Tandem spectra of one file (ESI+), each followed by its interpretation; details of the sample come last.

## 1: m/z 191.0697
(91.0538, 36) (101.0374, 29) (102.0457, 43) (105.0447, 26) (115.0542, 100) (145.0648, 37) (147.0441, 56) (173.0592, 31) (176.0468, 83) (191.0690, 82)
Ion formula C11H11O3+; adduct and structure open. It comes off at 2.5 min.
Peaks: m/z 91.0538 C7H7+ loss of C4H4O3; m/z 101.0374 C8H5+ loss of C3H6O3; m/z 102.0457 C8H6+•; m/z 115.0542 C9H7+ loss of C2H4O3; m/z 145.0648 C10H9O+ loss of CH2O2; m/z 147.0441 C9H7O2+ loss of C2H4O; m/z 173.0592 C11H9O2+ loss of H2O; m/z 176.0468 C10H8O3+•; m/z 191.0690 precursor

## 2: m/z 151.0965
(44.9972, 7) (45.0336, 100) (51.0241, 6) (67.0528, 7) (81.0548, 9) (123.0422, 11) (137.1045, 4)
Ion formula C6H15O4+; adduct and structure open. It comes off at 2.5 min.
Candidates for C6H14O4 [M+H]+, with the chance of each: Triethylene glycol, OCCOCCOCCO, p=0.16; other, p=0.84
Peaks: m/z 44.9972 CHO2+ loss of C5H14O2; m/z 45.0336 C2H5O+ loss of C4H10O3

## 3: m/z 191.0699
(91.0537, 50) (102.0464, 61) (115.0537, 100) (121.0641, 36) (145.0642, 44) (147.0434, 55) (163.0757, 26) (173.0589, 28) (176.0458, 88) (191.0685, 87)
Ion formula C11H11O3+; adduct and structure open. It comes off at 2.5 min.
Peaks: m/z 91.0537 C7H7+ loss of C4H4O3; m/z 102.0464 C8H6+•; m/z 115.0537 C9H7+ loss of C2H4O3; m/z 121.0641 C8H9O+ loss of C3H2O2; m/z 145.0642 C10H9O+ loss of CH2O2; m/z 147.0434 C9H7O2+ loss of C2H4O; m/z 163.0757 C10H11O2+ loss of CO; m/z 173.0589 C11H9O2+ loss of H2O; m/z 176.0458 C10H8O3+•; m/z 191.0685 precursor

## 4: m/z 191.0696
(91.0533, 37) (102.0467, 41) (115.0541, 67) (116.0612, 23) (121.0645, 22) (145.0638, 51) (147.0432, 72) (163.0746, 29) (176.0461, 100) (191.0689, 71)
Ion formula C11H11O3+; adduct and structure open. It comes off at 2.5 min.
Peaks: m/z 91.0533 C7H7+ loss of C4H4O3; m/z 102.0467 C8H6+•; m/z 115.0541 C9H7+ loss of C2H4O3; m/z 116.0612 C9H8+•; m/z 121.0645 C8H9O+ loss of C3H2O2; m/z 145.0638 C10H9O+ loss of CH2O2; m/z 147.0432 C9H7O2+ loss of C2H4O; m/z 163.0746 C10H11O2+ loss of CO; m/z 176.0461 C10H8O3+•; m/z 191.0689 precursor

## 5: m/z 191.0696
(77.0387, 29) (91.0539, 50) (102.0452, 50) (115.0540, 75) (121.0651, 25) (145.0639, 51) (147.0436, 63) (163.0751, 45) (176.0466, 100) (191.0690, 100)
Ion formula C11H11O3+; adduct and structure open. It comes off at 2.5 min.
Peaks: m/z 77.0387 C6H5+ loss of C5H6O3; m/z 91.0539 C7H7+ loss of C4H4O3; m/z 102.0452 C8H6+•; m/z 115.0540 C9H7+ loss of C2H4O3; m/z 121.0651 C8H9O+ loss of C3H2O2; m/z 145.0639 C10H9O+ loss of CH2O2; m/z 147.0436 C9H7O2+ loss of C2H4O; m/z 163.0751 C10H11O2+ loss of CO; m/z 176.0466 C10H8O3+•; m/z 191.0690 precursor

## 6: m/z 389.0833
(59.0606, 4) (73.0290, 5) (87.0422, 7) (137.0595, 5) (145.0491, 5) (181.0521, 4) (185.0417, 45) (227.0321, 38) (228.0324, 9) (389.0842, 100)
Likely formula C17H18O9 ([M+Na]+, ion C17H18NaO9+). It comes off at 2.6 min.
Candidates for C17H18O9 [M+Na]+, with the chance of each: Psoralenoside, O=C(O)C=Cc1cc2ccoc2cc1OC1OC(CO)C(O)C(O)C1O, p=0.18; CC1=C(O)C(=O)c2c(OC3OC(CO)C(O)C(O)C3O)cccc2C1=O, p=0.05; other, p=0.77
Peaks: m/z 73.0290 C3H5O2+; m/z 137.0595 C8H9O2+; m/z 145.0491 C6H9O4+; m/z 185.0417 C6H10NaO5+; m/z 227.0321 C11H8NaO4+ loss of C6H10O5; m/z 389.0842 precursor

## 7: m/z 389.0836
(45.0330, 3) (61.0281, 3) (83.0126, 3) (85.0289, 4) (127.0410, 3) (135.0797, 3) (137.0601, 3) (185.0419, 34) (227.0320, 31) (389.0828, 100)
Likely formula C17H18O9 ([M+Na]+, ion C17H18NaO9+). It comes off at 2.6 min.
Candidates for C17H18O9 [M+Na]+, with the chance of each: Psoralenoside, O=C(O)C=Cc1cc2ccoc2cc1OC1OC(CO)C(O)C(O)C1O, p=0.17; Isopsoralenoside, O=C(O)C=Cc1ccc2occc2c1OC1OC(CO)C(O)C(O)C1O, p=0.05; other, p=0.78
Peaks: m/z 45.0330 C2H5O+; m/z 61.0281 C2H5O2+; m/z 83.0126 C4H3O2+; m/z 85.0289 C4H5O2+; m/z 135.0797 C9H11O+; m/z 137.0601 C8H9O2+; m/z 185.0419 C6H10NaO5+; m/z 227.0320 C11H8NaO4+ loss of C6H10O5; m/z 389.0828 precursor

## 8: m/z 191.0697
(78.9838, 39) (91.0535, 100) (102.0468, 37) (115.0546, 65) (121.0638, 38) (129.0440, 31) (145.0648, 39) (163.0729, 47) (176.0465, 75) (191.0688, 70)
Ion formula C11H11O3+; adduct and structure open. It comes off at 2.6 min.
Peaks: m/z 91.0535 C7H7+ loss of C4H4O3; m/z 102.0468 C8H6+•; m/z 115.0546 C9H7+ loss of C2H4O3; m/z 121.0638 C8H9O+ loss of C3H2O2; m/z 145.0648 C10H9O+ loss of CH2O2; m/z 176.0465 C10H8O3+•; m/z 191.0688 precursor

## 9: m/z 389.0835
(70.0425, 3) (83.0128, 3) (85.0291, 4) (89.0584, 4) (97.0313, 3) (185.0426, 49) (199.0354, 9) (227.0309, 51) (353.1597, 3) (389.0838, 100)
Likely formula C17H18O9 ([M+Na]+, ion C17H18NaO9+). It comes off at 2.6 min.
Candidates for C17H18O9 [M+Na]+, with the chance of each: Psoralenoside, O=C(O)C=Cc1cc2ccoc2cc1OC1OC(CO)C(O)C(O)C1O, p=0.18; CC1=C(O)C(=O)c2c(OC3OC(CO)C(O)C(O)C3O)cccc2C1=O, p=0.05; other, p=0.77
Peaks: m/z 83.0128 C4H3O2+; m/z 85.0291 C4H5O2+; m/z 89.0584 C4H9O2+; m/z 199.0354 C10H8NaO3+ loss of C7H10O6; m/z 227.0309 C11H8NaO4+ loss of C6H10O5; m/z 389.0838 precursor

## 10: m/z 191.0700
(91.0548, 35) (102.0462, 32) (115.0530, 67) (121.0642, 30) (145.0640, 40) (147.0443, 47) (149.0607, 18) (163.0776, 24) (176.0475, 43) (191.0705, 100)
Ion formula C11H11O3+; adduct and structure open. It comes off at 2.6 min.
Peaks: m/z 91.0548 C7H7+ loss of C4H4O3; m/z 102.0462 C8H6+•; m/z 115.0530 C9H7+ loss of C2H4O3; m/z 121.0642 C8H9O+ loss of C3H2O2; m/z 145.0640 C10H9O+ loss of CH2O2; m/z 147.0443 C9H7O2+ loss of C2H4O; m/z 176.0475 C10H8O3+•; m/z 191.0705 precursor

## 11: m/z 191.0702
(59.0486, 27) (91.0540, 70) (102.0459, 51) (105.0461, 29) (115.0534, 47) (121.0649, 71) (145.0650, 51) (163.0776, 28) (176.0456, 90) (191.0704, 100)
Ion formula C11H11O3+; adduct and structure open. It comes off at 2.6 min.
Peaks: m/z 59.0486 C3H7O+ loss of C8H4O2; m/z 91.0540 C7H7+ loss of C4H4O3; m/z 102.0459 C8H6+•; m/z 115.0534 C9H7+ loss of C2H4O3; m/z 121.0649 C8H9O+ loss of C3H2O2; m/z 145.0650 C10H9O+ loss of CH2O2; m/z 176.0456 C10H8O3+•; m/z 191.0704 precursor

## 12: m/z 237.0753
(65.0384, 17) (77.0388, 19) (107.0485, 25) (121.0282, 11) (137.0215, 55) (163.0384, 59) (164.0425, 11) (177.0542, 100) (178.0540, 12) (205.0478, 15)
Likely formula C12H12O5 ([M+H]+, ion C12H13O5+). It comes off at 2.8 min.
Peaks: m/z 65.0384 C5H5+ loss of C7H8O5; m/z 77.0388 C6H5+ loss of C6H8O5; m/z 107.0485 C7H7O+ loss of C5H6O4; m/z 121.0282 C7H5O2+ loss of C5H8O3; m/z 163.0384 C9H7O3+ loss of C3H6O2; m/z 177.0542 C10H9O3+ loss of C2H4O2; m/z 205.0478 C11H9O4+ loss of CH4O

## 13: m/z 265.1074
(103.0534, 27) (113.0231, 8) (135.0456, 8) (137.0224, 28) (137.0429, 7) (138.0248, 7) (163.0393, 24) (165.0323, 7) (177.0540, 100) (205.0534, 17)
Likely formula C14H16O5 ([M+H]+, ion C14H17O5+). It comes off at 3.0 min.
Peaks: m/z 103.0534 C8H7+ loss of C6H10O5; m/z 113.0231 C5H5O3+ loss of C9H12O2; m/z 137.0224 C7H5O3+ loss of C7H12O2; m/z 163.0393 C9H7O3+ loss of C5H10O2; m/z 177.0540 C10H9O3+ loss of C4H8O2

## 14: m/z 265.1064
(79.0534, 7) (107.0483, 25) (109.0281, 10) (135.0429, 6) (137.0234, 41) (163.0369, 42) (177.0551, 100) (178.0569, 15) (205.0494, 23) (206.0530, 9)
Likely formula C14H16O5 ([M+H]+, ion C14H17O5+). It comes off at 3.1 min.
Peaks: m/z 79.0534 C6H7+ loss of C8H10O5; m/z 107.0483 C7H7O+ loss of C7H10O4; m/z 109.0281 C6H5O2+ loss of C8H12O3; m/z 135.0429 C8H7O2+ loss of C6H10O3; m/z 137.0234 C7H5O3+ loss of C7H12O2; m/z 177.0551 C10H9O3+ loss of C4H8O2; m/z 205.0494 C11H9O4+ loss of C3H8O

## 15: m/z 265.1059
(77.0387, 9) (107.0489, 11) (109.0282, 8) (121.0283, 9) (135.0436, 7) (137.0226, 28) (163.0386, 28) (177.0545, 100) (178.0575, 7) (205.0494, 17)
Likely formula C14H16O5 ([M+H]+, ion C14H17O5+). It comes off at 3.1 min.
Peaks: m/z 77.0387 C6H5+ loss of C8H12O5; m/z 107.0489 C7H7O+ loss of C7H10O4; m/z 109.0282 C6H5O2+ loss of C8H12O3; m/z 121.0283 C7H5O2+ loss of C7H12O3; m/z 135.0436 C8H7O2+ loss of C6H10O3; m/z 137.0226 C7H5O3+ loss of C7H12O2; m/z 163.0386 C9H7O3+ loss of C5H10O2; m/z 177.0545 C10H9O3+ loss of C4H8O2; m/z 205.0494 C11H9O4+ loss of C3H8O

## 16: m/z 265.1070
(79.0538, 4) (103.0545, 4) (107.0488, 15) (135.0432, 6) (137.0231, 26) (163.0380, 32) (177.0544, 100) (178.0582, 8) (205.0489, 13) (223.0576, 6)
Likely formula C14H16O5 ([M+H]+, ion C14H17O5+). It comes off at 3.1 min.
Peaks: m/z 79.0538 C6H7+ loss of C8H10O5; m/z 103.0545 C8H7+ loss of C6H10O5; m/z 107.0488 C7H7O+ loss of C7H10O4; m/z 135.0432 C8H7O2+ loss of C6H10O3; m/z 137.0231 C7H5O3+ loss of C7H12O2; m/z 163.0380 C9H7O3+ loss of C5H10O2; m/z 177.0544 C10H9O3+ loss of C4H8O2; m/z 205.0489 C11H9O4+ loss of C3H8O

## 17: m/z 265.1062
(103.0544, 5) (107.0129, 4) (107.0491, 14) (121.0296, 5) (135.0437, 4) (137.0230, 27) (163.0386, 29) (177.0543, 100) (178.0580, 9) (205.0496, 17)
Likely formula C14H16O5 ([M+H]+, ion C14H17O5+). It comes off at 3.1 min.
Peaks: m/z 103.0544 C8H7+ loss of C6H10O5; m/z 107.0491 C7H7O+ loss of C7H10O4; m/z 135.0437 C8H7O2+ loss of C6H10O3; m/z 137.0230 C7H5O3+ loss of C7H12O2; m/z 163.0386 C9H7O3+ loss of C5H10O2; m/z 177.0543 C10H9O3+ loss of C4H8O2; m/z 205.0496 C11H9O4+ loss of C3H8O

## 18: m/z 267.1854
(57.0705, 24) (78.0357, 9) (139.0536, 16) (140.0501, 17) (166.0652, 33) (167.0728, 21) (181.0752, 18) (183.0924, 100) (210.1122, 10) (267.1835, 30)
Likely formula C18H22N2 ([M+H]+, ion C18H23N2+). It comes off at 5.3 min.
Candidates for C18H22N2 [M+H]+, with the chance of each: CC(C)CC(C)N=C1C=CC(=Nc2ccccc2)C=C1, p=0.10; N,N-di(propan-2-yl)-9H-carbazol-1-amine, CC(C)N(c1cccc2c1[nH]c1ccccc12)C(C)C, p=0.06; other, p=0.84
Peaks: m/z 57.0705 C4H9+; m/z 139.0536 C11H7+ loss of C7H16N2; m/z 140.0501 C10H6N+ loss of C8H17N; m/z 166.0652 C12H8N+ loss of C6H15N; m/z 167.0728 C12H9N+•; m/z 181.0752 C12H9N2+ loss of C6H14; m/z 183.0924 C12H11N2+ loss of C6H12; m/z 267.1835 precursor

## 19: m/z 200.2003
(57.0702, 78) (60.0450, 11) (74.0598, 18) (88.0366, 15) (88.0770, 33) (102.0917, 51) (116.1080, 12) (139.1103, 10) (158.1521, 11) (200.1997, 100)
Likely formula C12H25NO ([M+H]+, ion C12H26NO+). It comes off at 6.3 min.
Candidates for C12H25NO [M+H]+, with the chance of each: Dodecanamide, CCCCCCCCCCCC(N)=O, p=0.36; N,N-Dimethyldecanamide, CCCCCCCCCC(=O)N(C)C, p=0.06; other, p=0.58
Peaks: m/z 57.0702 C4H9+ loss of C8H17NO; m/z 60.0450 C2H6NO+ loss of C10H20; m/z 74.0598 C3H8NO+ loss of C9H18; m/z 102.0917 C5H12NO+ loss of C7H14; m/z 200.1997 precursor

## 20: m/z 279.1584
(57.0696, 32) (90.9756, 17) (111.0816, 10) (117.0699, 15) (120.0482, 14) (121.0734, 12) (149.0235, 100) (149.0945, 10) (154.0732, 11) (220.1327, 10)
Likely formula C16H22O4 ([M+H]+, ion C16H23O4+). It comes off at 6.5 min.
Candidates for C16H22O4 [M+H]+, with the chance of each: Dibutyl phthalate, CCCCOC(=O)c1ccccc1C(=O)OCCCC, p=0.19; Diisobutyl phthalate, CC(C)COC(=O)c1ccccc1C(=O)OCC(C)C, p=0.05; Butyl isobutyl phthalate, CCCCOC(=O)c1ccccc1C(=O)OCC(C)C, p=0.05; other, p=0.71
Peaks: m/z 57.0696 C4H9+; m/z 117.0699 C9H9+ loss of C7H14O4; m/z 149.0235 C8H5O3+ loss of C8H18O

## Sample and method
Species: Nepenthes x ventrata
Acquired on: Bruker Daltonics maXis series
Preparation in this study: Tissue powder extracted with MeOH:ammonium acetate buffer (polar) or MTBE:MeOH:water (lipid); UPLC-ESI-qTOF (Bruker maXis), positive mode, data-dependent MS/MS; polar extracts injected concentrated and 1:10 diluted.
Sample: method: diluted 1:10 injection, positive mode; extract: non-polar (MTBE); time: 0 h; treatment: untreated (no prey); material: leaf blade
Study: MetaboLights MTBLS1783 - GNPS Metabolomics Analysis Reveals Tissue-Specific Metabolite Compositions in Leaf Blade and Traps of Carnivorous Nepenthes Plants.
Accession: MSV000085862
